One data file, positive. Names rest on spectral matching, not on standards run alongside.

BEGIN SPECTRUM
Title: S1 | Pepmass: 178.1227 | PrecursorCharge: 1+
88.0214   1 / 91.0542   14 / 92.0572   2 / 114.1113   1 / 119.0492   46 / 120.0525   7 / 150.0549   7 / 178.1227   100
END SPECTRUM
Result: Ion formula C11H16NO+; adduct and structure open. Estimated probability 0.96. Retention 561 s.
Peaks: 178.1227 precursor | 119.0492 C8H7O+ | 91.0542 C7H7+

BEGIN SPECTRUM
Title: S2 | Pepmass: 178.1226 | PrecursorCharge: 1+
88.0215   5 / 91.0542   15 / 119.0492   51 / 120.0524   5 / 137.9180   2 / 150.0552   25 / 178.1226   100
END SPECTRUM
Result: Ion formula C11H16NO+; adduct and structure open. Estimated probability 1.00. Retention 592 s.
Ranked candidates for C11H16NO [M]+: [(E)-2-(4-hydroxyphenyl)ethenyl]-trimethylazanium, C[N+](C)(C)C=Cc1ccc(O)cc1, p=0.12 | trimethyl(phenacyl)azanium, C[N+](C)(C)CC(=O)c1ccccc1, p=0.10 | trimethyl-(4-methylbenzoyl)azanium, Cc1ccc(C(=O)[N+](C)(C)C)cc1, p=0.06 | (2-formylphenyl)methyl-trimethylazanium, C[N+](C)(C)Cc1ccccc1C=O, p=0.05 | not listed, p=0.67
Peaks: 178.1226 precursor | 119.0492 C8H7O+ | 91.0542 C7H7+

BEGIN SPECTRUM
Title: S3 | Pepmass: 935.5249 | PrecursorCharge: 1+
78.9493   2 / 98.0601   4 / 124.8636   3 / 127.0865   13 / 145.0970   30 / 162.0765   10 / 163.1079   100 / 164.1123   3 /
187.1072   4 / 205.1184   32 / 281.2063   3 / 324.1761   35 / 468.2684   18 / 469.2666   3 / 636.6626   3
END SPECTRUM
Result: Ion formula C36H75N10O18+; adduct and structure open. Likely class: Organooxygen compounds. Estimated probability 1.00. Retention 572 s.
Ranked candidates for C18H37N5O9 [2M+H]+: Tobramycin, NCC1OC(OC2C(N)CC(N)C(OC3OC(CO)C(O)C(N)C3O)C2O)C(N)CC1O, p=0.30 | not listed, p=0.70
Peaks: 324.1761 C12H26N3O7+ | 205.1184 C8H17N2O4+ | 187.1072 C8H15N2O3+ | 163.1079 C6H15N2O3+ | 145.0970 C6H13N2O2+ | 127.0865 C6H11N2O+

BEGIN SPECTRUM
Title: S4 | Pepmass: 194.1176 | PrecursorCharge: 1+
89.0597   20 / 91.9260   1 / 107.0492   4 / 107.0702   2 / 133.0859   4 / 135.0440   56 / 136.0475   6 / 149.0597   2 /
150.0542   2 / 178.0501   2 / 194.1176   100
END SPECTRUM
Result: Ion formula C11H16NO2+; adduct and structure open. Estimated probability 0.99. Retention 572 s.
Peaks: 194.1176 precursor | 135.0440 C8H7O2+ | 107.0492 C7H7O+

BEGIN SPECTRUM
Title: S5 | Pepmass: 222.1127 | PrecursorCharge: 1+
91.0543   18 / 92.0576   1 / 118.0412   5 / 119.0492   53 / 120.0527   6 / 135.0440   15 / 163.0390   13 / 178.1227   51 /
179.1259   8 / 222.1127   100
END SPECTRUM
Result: Ion formula C12H16NO3+; adduct and structure open. Estimated probability 1.00. Retention 593 s.
Peaks: 222.1127 precursor | 178.1227 C11H16NO+ | 163.0390 C9H7O3+ | 135.0440 C8H7O2+ | 119.0492 C8H7O+ | 91.0543 C7H7+

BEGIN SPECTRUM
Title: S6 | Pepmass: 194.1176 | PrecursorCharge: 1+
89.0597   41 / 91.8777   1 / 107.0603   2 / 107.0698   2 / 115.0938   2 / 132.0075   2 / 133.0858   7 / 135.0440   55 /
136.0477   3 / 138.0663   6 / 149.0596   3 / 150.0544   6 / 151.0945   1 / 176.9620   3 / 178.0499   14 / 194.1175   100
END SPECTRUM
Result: Ion C11H16NO2+, likely [M+H]+ of C11H15NO2; structure open. Estimated probability 0.91. Retention 602 s.
Peaks: 194.1175 precursor | 150.0544 C8H8NO2+ | 149.0596 C9H9O2+ | 135.0440 C8H7O2+

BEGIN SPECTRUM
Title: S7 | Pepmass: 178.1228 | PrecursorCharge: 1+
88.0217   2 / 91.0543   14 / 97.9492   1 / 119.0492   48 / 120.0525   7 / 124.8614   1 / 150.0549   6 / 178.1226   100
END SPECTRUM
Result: Ion formula C11H16NO+; adduct and structure open. Estimated probability 0.96. Retention 576 s.
Peaks: 178.1226 precursor | 119.0492 C8H7O+ | 91.0543 C7H7+

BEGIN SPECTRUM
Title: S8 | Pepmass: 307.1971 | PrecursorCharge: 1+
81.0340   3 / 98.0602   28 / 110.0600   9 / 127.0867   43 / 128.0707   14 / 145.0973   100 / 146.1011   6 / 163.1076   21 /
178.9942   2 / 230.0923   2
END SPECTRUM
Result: [M+H]+, C12H26N4O5, NCC1OC(OC2C(N)CC(N)C(O)C2O)C(N)CC1O, Nebramine [level 2]. Retention 583 s.
Peaks: 163.1076 C6H15N2O3+ | 145.0973 C6H13N2O2+ | 128.0707 C6H10NO2+ | 127.0867 C6H11N2O+ | 110.0600 C6H8NO+ | 98.0602 C5H8NO+ | 81.0340 C5H5O+

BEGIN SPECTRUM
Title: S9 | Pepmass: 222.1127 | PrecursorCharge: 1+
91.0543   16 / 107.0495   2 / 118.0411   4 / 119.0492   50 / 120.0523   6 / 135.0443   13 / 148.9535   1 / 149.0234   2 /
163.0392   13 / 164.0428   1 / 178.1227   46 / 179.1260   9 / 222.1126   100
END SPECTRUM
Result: Ion formula C12H16NO3+; adduct and structure open. Estimated probability 1.00. Retention 608 s.
Peaks: 222.1126 precursor | 178.1227 C11H16NO+ | 163.0392 C9H7O3+ | 135.0443 C8H7O2+ | 119.0492 C8H7O+ | 91.0543 C7H7+

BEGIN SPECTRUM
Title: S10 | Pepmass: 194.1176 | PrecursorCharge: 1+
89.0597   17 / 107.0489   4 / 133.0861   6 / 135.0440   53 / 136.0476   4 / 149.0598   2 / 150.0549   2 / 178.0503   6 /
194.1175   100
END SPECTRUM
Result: Ion formula C11H16NO2+; adduct and structure open. Estimated probability 0.99. Retention 587 s.
Peaks: 194.1175 precursor | 150.0549 C8H8NO2+ | 135.0440 C8H7O2+ | 107.0489 C7H7O+

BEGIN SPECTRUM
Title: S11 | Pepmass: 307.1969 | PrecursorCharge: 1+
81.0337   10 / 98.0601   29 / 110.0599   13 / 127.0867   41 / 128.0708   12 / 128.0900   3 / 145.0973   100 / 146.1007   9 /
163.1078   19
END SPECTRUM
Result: [M+H]+, C12H26N4O5, C1(CN)OC(OC2C(N)CC(N)C(O)C2O)C(N)CC1O, Nebramine [level 2]. Compound class: Organic oxygen compounds / Organooxygen compounds. Retention 568 s.
Peaks: 163.1078 C6H15N2O3+ | 145.0973 C6H13N2O2+ | 128.0708 C6H10NO2+ | 127.0867 C6H11N2O+ | 110.0599 C6H8NO+ | 98.0601 C5H8NO+ | 81.0337 C5H5O+

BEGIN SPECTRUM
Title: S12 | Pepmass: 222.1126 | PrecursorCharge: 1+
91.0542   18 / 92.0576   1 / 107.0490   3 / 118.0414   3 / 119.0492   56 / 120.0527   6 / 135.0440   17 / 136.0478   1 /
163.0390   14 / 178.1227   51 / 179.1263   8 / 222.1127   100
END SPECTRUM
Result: Ion formula C12H16NO3+; adduct and structure open. Estimated probability 1.00. Retention 577 s.
Peaks: 222.1127 precursor | 178.1227 C11H16NO+ | 163.0390 C9H7O3+ | 135.0440 C8H7O2+ | 119.0492 C8H7O+ | 107.0490 C7H7O+ | 91.0542 C7H7+

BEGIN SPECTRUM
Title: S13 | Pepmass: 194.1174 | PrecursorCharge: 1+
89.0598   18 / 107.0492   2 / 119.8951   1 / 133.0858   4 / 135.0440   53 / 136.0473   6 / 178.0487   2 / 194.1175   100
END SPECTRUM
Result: Ion formula C11H16NO2+; adduct and structure open. Estimated probability 0.99. Retention 557 s.
Peaks: 194.1175 precursor | 135.0440 C8H7O2+

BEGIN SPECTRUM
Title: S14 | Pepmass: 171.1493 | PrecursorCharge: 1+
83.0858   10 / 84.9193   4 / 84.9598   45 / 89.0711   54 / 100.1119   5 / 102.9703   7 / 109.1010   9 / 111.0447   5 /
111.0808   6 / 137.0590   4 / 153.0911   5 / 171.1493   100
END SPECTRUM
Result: Ion C9H19N2O+, likely [M+H]+ of C9H18N2O; structure open. Estimated probability 0.96. Retention 605 s.
Ranked candidates for C9H18N2O [M+H]+: 2-amino-N-cyclohexylpropanamide, CC(N)C(=O)NC1CCCCC1, p=0.18 | not listed, p=0.82
Peaks: 171.1493 precursor | 111.0808 C7H11O+ | 109.1010 C8H13+ | 100.1119 C6H14N+ | 89.0711 C3H9N2O+ | 83.0858 C6H11+

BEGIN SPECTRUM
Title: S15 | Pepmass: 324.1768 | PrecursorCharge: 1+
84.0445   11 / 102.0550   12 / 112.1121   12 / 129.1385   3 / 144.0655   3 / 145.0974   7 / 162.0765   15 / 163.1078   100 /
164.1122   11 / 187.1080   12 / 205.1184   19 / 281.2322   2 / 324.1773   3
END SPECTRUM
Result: Ion formula C12H26N3O7+; adduct and structure open. Likely class: Organooxygen compounds. Estimated probability 0.99. Retention 550 s.
Peaks: 324.1773 precursor | 205.1184 C8H17N2O4+ | 187.1080 C8H15N2O3+ | 163.1078 C6H15N2O3+ | 162.0765 C6H12NO4+ | 145.0974 C6H13N2O2+ | 112.1121 C7H14N+ | 102.0550 C4H8NO2+ | 84.0445 C4H6NO+

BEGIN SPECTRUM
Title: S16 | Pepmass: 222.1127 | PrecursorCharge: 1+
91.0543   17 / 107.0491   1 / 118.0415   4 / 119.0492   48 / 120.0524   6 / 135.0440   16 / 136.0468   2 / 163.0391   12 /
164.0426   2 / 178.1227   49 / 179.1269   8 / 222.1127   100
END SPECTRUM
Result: Ion formula C12H16NO3+; adduct and structure open. Estimated probability 1.00. Retention 562 s.
Peaks: 222.1127 precursor | 178.1227 C11H16NO+ | 163.0391 C9H7O3+ | 135.0440 C8H7O2+ | 119.0492 C8H7O+ | 91.0543 C7H7+

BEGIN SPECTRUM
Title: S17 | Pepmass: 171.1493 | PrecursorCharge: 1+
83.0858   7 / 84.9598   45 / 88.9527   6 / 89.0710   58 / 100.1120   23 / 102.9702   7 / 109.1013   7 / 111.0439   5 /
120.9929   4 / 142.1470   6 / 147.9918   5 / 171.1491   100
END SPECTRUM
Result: Ion C9H19N2O+, likely [M+H]+ of C9H18N2O; structure open. Estimated probability 0.95. Retention 574 s.
Peaks: 171.1491 precursor | 109.1013 C8H13+ | 100.1120 C6H14N+ | 89.0710 C3H9N2O+ | 83.0858 C6H11+

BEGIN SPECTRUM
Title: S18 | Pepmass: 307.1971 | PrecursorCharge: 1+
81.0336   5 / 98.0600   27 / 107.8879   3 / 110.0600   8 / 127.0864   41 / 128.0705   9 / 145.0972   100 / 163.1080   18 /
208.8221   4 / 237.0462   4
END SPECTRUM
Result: C12H26N4O5, seen as [M+H]+. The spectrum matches Nebramine, NCC1OC(OC2C(N)CC(N)C(O)C2O)C(N)CC1O (MSI level 2). (Organic oxygen compounds > Organooxygen compounds). Retention 598 s.
Peaks: 163.1080 C6H15N2O3+ | 145.0972 C6H13N2O2+ | 128.0705 C6H10NO2+ | 127.0864 C6H11N2O+ | 110.0600 C6H8NO+ | 98.0600 C5H8NO+ | 81.0336 C5H5O+

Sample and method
Source: Homo sapiens
Instrument: Q Exactive
Sample: material: sputum; aspergillus reads: absent; method: HILIC positive DDA Q Exactive; clinical group: cystic fibrosis; treatment: tobramycin; extract: methanol, then water/methanol 4:1
Title: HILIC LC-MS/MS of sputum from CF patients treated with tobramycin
